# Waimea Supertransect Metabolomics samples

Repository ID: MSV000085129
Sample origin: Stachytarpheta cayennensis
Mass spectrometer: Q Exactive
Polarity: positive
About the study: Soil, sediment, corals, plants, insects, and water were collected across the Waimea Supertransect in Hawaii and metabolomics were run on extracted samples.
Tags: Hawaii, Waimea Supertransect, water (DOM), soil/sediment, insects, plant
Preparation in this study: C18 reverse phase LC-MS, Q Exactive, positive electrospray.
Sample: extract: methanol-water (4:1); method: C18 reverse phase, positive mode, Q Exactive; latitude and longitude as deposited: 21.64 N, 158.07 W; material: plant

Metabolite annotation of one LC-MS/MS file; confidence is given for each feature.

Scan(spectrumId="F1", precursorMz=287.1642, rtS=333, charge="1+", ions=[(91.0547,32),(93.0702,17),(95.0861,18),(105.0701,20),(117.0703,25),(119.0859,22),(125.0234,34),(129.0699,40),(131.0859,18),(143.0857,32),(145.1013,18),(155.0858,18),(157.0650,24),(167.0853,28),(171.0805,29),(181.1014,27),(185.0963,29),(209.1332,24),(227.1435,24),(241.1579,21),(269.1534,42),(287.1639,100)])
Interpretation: The ion is C18H23O3+. (p = 0.99)

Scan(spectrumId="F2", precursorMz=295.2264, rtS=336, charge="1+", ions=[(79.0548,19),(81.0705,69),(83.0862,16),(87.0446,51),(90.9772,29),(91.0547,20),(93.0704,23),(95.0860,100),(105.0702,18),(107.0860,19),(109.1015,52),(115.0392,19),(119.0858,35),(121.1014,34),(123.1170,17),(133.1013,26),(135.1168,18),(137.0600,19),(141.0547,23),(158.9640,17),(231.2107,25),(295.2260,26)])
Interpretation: Fragment formulas: 95.0860 C7H11+, 81.0705 C6H9+. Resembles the [M+H-H2O]+ spectrum of FA 18:2 (m/z 263.2369); the precursor differs by +O2. 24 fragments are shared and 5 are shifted. That gives C18H31O3+. The link is tentative.

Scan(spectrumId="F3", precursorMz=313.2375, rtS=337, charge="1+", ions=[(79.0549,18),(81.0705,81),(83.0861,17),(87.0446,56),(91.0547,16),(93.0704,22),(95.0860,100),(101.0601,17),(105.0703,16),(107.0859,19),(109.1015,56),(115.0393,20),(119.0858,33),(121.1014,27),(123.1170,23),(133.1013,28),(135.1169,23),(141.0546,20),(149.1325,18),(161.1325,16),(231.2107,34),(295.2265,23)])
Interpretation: Fragment formulas: 231.2107 C17H27+, 119.0858 C9H11+, 109.1015 C8H13+, 95.0860 C7H11+, 87.0446 C4H7O2+, 81.0705 C6H9+. Ion C18H33O4+, likely [M+H]+ of C18H32O4; structure open. (p = 0.72)

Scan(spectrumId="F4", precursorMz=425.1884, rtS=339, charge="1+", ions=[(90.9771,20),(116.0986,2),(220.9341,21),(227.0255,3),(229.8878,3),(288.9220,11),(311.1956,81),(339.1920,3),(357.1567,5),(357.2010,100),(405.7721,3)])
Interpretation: No confident match or formula.

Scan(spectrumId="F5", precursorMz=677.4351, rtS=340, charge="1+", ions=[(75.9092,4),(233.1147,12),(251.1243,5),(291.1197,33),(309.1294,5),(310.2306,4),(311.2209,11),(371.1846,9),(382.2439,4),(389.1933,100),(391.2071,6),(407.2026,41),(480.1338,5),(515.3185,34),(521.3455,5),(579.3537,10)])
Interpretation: No annotation.

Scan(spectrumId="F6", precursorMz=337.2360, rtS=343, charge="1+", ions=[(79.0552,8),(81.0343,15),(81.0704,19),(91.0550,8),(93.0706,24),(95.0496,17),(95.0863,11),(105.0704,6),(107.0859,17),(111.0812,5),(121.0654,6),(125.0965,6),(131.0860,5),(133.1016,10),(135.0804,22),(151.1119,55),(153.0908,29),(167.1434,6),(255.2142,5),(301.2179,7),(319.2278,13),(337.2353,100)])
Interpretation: Unknown.

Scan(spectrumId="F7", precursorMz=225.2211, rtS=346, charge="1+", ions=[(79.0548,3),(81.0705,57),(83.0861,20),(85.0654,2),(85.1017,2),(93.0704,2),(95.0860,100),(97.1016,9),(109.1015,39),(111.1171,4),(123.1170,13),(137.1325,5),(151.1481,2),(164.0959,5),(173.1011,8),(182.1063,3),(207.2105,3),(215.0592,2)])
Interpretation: The ion is C15H29O+. (p = 1.00)

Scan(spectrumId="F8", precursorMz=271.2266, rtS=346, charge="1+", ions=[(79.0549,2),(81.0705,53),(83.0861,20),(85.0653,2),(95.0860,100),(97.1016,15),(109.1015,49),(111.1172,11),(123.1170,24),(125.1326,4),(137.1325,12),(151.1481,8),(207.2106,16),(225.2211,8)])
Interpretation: Main product ions: 123.1170 C9H15+, 109.1015 C8H13+, 95.0860 C7H11+, 81.0705 C6H9+. Ion C16H31O3+, likely [M+H]+ of C16H30O3; structure open. (p = 0.86)
